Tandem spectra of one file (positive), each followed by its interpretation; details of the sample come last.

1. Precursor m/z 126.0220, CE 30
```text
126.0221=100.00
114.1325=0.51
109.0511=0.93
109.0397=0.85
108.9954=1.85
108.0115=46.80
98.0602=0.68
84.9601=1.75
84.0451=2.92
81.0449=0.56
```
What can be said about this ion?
Taurine, NCCS(=O)(=O)O; C2H7NO3S, [M+H]+. No standard was run. It comes off at 1.1 min.
Structure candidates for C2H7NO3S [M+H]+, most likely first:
- Taurine, NCCS(=O)(=O)O: 0.95
- none of these: 0.05

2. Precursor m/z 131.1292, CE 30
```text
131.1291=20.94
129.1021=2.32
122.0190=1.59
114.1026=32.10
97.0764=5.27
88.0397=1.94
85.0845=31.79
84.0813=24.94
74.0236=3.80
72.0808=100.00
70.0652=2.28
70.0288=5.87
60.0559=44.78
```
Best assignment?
Fragments: 114.1026 C5H12N3+, 72.0808 C4H10N+. Agmatine, N=C(N)NCCCCN; C5H14N4, [M+H]+. No standard was run. Likely class: Organonitrogen compounds. It comes off at 1.0 min.
Structure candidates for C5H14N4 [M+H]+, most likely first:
- Agmatine, N=C(N)NCCCCN: 0.91
- none of these: 0.09

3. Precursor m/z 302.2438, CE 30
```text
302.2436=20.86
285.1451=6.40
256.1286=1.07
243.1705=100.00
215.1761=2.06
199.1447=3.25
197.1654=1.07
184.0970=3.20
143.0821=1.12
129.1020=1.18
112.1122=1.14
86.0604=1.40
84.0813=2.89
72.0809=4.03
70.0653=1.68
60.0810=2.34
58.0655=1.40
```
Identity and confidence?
Tentative composition C15H32N3O3+. It comes off at 1.0 min.

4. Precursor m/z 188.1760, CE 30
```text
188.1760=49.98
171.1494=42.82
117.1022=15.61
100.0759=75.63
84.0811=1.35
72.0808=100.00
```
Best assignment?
Fragment formulas: 100.0759 C5H10NO+, 72.0808 C4H10N+. N1-Acetylspermidine, C9H21N3O, [M+H]+, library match (level 2). SMILES C(CCN)CNCCCNC(C)=O. (Organic acids and derivatives > Carboximidic acids and derivatives). It comes off at 1.0 min.

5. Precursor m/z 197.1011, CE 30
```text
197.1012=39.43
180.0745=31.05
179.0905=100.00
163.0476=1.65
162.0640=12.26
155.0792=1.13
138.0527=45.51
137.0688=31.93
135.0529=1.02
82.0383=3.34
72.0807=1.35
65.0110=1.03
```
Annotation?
The precursor loses H3N (ammonia) to 180.0745, H2O (water) to 179.0905. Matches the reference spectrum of Arginine. Formula C6H14N4O2, ion [M+Na]+, structure N=C(N)NCCCC(N)C(=O)O. Class: Organic acids and derivatives / Carboxylic acids and derivatives. It comes off at 1.0 min.

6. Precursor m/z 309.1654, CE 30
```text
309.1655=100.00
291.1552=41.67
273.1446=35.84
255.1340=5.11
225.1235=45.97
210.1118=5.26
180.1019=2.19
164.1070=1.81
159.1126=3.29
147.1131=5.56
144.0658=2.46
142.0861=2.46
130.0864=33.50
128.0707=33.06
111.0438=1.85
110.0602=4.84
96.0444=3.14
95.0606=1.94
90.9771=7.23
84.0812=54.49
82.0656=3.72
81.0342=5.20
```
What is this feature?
Losses: H2O (water) to 291.1552, H4O2 (two waters) to 273.1446. C12H24N2O7, seen as [M+H]+. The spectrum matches fructosyl-lysine, NC(CCCCNCC(=O)C(O)C(O)C(O)CO)C(=O)O (MSI level 2). (Organic acids and derivatives / Carboxylic acids and derivatives). It comes off at 1.0 min.

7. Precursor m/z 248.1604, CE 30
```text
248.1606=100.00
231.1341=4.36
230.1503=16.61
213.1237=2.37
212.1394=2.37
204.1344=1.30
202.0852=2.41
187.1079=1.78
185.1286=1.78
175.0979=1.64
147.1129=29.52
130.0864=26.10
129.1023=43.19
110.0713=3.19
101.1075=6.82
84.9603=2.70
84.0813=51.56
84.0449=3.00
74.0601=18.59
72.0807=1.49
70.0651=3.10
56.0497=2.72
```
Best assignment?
Peaks explained: 230.1503 C10H20N3O3+, 147.1129 C6H15N2O2+, 130.0864 C6H12NO2+, 129.1023 C6H13N2O+, 84.0813 C5H10N+, 74.0601 C3H8NO+. Level 3: related to the [M+H]+ ion of Alpha-Aspartyl-lysine, NCCCCC(NC(=O)C(N)CC(=O)O)C(=O)O, with +H2 -O (-13.9793 Da). Likely C10H21N3O4, observed as [M+H]+. The formula is firmer than the structure. It comes off at 0.9 min.

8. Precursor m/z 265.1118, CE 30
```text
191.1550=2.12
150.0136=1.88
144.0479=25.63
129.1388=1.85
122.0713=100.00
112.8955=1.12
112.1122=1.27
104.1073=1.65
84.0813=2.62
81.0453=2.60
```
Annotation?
Assigned ions: 144.0479 C6H10NOS+, 122.0713 C6H8N3+. The ion is C12H17N4OS+. Likely class: Diazines. It comes off at 1.0 min.

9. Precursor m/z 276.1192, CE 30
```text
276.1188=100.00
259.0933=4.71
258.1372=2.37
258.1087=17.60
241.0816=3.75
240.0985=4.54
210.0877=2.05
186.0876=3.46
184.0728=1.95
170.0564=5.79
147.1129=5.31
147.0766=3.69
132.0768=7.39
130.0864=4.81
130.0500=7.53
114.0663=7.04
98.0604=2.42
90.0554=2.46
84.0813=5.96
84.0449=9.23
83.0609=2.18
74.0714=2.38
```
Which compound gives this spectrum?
Main product ions: 258.1087 C10H16N3O5+, 132.0768 C4H10N3O2+, 130.0500 C5H8NO3+, 84.0449 C4H6NO+. The ion is C10H18N3O6+. It comes off at 1.1 min.

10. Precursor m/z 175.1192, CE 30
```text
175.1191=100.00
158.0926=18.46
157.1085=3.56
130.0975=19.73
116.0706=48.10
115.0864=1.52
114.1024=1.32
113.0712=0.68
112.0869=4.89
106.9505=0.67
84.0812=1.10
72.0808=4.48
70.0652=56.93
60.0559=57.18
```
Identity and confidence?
Assigned ions: 158.0926 C6H12N3O2+, 130.0975 C5H12N3O+, 116.0706 C5H10NO2+, 112.0869 C5H10N3+, 72.0808 C4H10N+, 70.0652 C4H8N+. Level 2: Arginine | C6H14N4O2 | [M+H]+ | N=C(N)NCCCC(N)C(=O)O. It comes off at 1.0 min.

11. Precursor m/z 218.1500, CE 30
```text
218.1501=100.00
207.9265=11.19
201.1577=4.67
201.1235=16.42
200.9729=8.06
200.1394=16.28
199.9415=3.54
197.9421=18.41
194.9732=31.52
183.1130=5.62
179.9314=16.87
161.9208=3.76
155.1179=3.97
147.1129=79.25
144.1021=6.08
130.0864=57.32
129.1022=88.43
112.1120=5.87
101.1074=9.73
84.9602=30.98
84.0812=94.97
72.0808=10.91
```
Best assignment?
Peaks explained: 129.1022 C6H13N2O+, 84.0812 C5H10N+. The ion is C9H20N3O3+. Likely class: Carboxylic acids and derivatives. It comes off at 0.9 min.

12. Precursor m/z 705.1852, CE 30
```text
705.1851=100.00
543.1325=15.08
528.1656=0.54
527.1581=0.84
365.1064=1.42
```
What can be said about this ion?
Fragment formulas: 543.1325 C21H28NaO15+, 527.1581 C18H32NaO16+, 365.1064 C12H22NaO11+. The ion is C27H38NaO20+. It comes off at 1.0 min.
Structure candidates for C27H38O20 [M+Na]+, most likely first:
- O=C(C=Cc1ccc(O)c(OC2OC(CO)C(O)C(O)C2O)c1)OOCC1OC(O)C(O)C(O)C1OC1OC(CO)C(O)C(O)C1O (in silico): 0.10
- none of these: 0.90

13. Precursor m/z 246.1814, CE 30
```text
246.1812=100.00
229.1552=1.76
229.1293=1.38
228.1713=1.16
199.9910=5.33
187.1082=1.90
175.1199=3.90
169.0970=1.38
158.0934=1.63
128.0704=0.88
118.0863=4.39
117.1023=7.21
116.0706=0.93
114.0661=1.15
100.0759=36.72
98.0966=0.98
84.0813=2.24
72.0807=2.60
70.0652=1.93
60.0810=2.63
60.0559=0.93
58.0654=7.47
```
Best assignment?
Peaks explained: 117.1023 C5H13N2O+, 100.0759 C5H10NO+, 58.0654 C3H8N+. The ion is C11H24N3O3+. Likely class: Carboxylic acids and derivatives. It comes off at 1.0 min.
Structure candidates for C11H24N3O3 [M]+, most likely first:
- C[N+](C)(C)CC(=O)NCCCCC(N)C(=O)O: 0.22
- C[N+](C)(C)CC(=O)NC(CCCCN)C(=O)O (in silico): 0.12
- none of these: 0.66

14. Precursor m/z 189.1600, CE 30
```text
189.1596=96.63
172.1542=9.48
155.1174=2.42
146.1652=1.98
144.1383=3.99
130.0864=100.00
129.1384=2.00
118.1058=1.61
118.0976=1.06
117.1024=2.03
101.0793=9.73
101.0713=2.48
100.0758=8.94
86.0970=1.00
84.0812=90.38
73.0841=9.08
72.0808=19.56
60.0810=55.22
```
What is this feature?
Peaks explained: 130.0864 C6H12NO2+, 100.0758 C5H10NO+, 84.0812 C5H10N+, 72.0808 C4H10N+, 60.0810 C3H10N+. The ion is C9H21N2O2+. Likely class: Carboxylic acids and derivatives. It comes off at 1.0 min.

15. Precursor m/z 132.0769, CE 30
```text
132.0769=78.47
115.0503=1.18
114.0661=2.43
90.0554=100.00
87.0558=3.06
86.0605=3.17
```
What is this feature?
The ion is C4H10N3O2+. Likely class: Carboxylic acids and derivatives. It comes off at 1.1 min.

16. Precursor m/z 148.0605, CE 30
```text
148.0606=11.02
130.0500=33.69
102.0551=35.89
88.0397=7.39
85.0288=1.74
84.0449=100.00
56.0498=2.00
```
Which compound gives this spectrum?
Neutral formula C5H9NO4 ([M+H]+); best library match glutamic acid, SMILES NC(CCC(=O)O)C(=O)O. Belongs to Organic acids and derivatives > Carboxylic acids and derivatives. It comes off at 1.1 min.

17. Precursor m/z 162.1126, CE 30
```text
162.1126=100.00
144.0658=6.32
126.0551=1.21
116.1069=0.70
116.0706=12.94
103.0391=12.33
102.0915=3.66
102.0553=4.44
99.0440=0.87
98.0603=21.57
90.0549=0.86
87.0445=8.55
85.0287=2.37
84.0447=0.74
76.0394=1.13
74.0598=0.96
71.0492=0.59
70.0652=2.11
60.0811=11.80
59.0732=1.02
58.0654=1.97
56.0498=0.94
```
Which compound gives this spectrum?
Fragments: 116.0706 C5H10NO2+, 103.0391 C4H7O3+, 98.0603 C5H8NO+, 60.0811 C3H10N+. The ion is C7H16NO3+. It comes off at 1.1 min.

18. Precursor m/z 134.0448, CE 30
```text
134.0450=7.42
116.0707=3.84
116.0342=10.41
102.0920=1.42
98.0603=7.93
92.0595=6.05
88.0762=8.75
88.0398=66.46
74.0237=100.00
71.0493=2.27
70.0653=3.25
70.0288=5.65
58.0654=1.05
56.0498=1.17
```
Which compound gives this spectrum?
Losses: H2O (water) to 116.0342, CH2O2 (formic acid (or H2O + CO)) to 88.0398, C2H4O2 (acetic acid) to 74.0237. [M+H]+, C4H7NO4, O=C(O)C(N)CC(=O)O, Aspartic acid [level 2]. Belongs to Organic acids and derivatives / Carboxylic acids and derivatives. It comes off at 1.1 min.

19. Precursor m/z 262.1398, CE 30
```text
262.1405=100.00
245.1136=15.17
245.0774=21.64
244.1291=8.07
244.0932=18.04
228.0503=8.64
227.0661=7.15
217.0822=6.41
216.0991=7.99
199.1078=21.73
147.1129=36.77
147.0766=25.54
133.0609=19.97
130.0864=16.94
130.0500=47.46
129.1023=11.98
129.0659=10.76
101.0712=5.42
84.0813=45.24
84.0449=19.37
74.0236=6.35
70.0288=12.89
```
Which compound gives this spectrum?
Fragments: 147.1129 C6H15N2O2+, 147.0766 C5H11N2O3+, 130.0500 C5H8NO3+, 84.0813 C5H10N+. Ion C10H20N3O5+, likely [M+H]+ of C10H19N3O5; structure open. It comes off at 1.1 min.

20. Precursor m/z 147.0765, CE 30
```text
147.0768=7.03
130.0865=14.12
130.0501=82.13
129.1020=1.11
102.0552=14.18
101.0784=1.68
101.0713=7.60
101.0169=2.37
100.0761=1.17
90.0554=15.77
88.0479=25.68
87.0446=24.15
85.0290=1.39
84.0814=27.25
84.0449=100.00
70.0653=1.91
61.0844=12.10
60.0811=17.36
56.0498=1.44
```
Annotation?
Fragments: 130.0501 C5H8NO3+, 84.0449 C4H6NO+. The ion is C5H11N2O3+. Likely class: Carboxylic acids and derivatives. May be an in-source fragment of scan 19. It comes off at 1.1 min.

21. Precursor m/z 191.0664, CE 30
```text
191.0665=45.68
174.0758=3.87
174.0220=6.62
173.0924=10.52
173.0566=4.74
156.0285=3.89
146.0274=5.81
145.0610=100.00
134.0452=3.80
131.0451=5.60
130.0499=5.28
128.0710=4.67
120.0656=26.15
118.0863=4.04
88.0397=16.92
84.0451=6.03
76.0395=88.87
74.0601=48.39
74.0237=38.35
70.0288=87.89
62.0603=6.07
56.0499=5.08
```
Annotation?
Fragment formulas: 145.0610 C5H9N2O3+, 120.0656 C4H10NO3+, 76.0395 C2H6NO2+, 74.0601 C3H8NO+, 74.0237 C2H4NO2+, 70.0288 C3H4NO+. The ion is C6H11N2O5+. It comes off at 1.1 min.

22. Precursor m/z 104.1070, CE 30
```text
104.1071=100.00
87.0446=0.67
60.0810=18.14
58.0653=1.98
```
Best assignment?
Fragments: 60.0810 C3H10N+, 58.0653 C3H8N+. Choline, C[N+](C)(C)CCO; C5H14NO, [M]+. No standard was run. Likely class: Organonitrogen compounds. It comes off at 1.0 min.
Structure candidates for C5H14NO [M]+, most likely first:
- Choline, C[N+](C)(C)CCO: 0.93
- none of these: 0.07

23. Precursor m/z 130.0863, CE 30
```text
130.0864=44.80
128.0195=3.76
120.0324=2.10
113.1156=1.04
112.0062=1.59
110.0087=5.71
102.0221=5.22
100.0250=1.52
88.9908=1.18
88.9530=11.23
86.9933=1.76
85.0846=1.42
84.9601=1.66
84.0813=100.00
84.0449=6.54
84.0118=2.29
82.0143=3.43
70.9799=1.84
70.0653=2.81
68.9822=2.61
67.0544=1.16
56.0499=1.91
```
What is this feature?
The ion is C6H12NO2+. May be an in-source fragment. It comes off at 0.9 min.

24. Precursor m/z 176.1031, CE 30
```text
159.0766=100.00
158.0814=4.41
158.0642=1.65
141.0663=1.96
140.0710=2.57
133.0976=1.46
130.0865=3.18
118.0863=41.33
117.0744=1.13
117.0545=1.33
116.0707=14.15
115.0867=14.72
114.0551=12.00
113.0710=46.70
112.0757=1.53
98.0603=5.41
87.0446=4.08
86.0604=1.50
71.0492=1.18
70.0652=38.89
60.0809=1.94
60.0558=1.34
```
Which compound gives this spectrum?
Neutral formula C6H13N3O3 ([M+H]+); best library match Citrulline, SMILES NC(=O)NCCCC(N)C(=O)O. It comes off at 1.1 min.

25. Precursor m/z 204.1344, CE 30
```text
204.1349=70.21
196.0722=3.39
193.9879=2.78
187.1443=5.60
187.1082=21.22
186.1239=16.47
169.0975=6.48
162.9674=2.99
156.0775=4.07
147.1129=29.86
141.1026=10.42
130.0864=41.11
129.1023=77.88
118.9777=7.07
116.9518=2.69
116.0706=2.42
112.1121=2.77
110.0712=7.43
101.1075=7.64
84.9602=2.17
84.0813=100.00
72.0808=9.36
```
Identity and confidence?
Main product ions: 130.0864 C6H12NO2+, 129.1023 C6H13N2O+, 84.0813 C5H10N+. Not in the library, but it fragments like N2-Formyl Lysine (NCCCCC(NC=O)C(=O)O) offset by +29.0265 = +CH3N. Likely C8H17N3O3, observed as [M+H]+. The link is tentative. It comes off at 0.9 min.

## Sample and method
Mass spectrometer: Thermo Q Exactive Orbitrap
Preparation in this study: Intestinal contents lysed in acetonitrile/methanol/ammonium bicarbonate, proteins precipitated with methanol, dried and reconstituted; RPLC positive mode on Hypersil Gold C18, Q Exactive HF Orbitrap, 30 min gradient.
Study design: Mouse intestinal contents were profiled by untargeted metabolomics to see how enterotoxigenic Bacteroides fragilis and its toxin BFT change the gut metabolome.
Run type: pooled QC
Sample: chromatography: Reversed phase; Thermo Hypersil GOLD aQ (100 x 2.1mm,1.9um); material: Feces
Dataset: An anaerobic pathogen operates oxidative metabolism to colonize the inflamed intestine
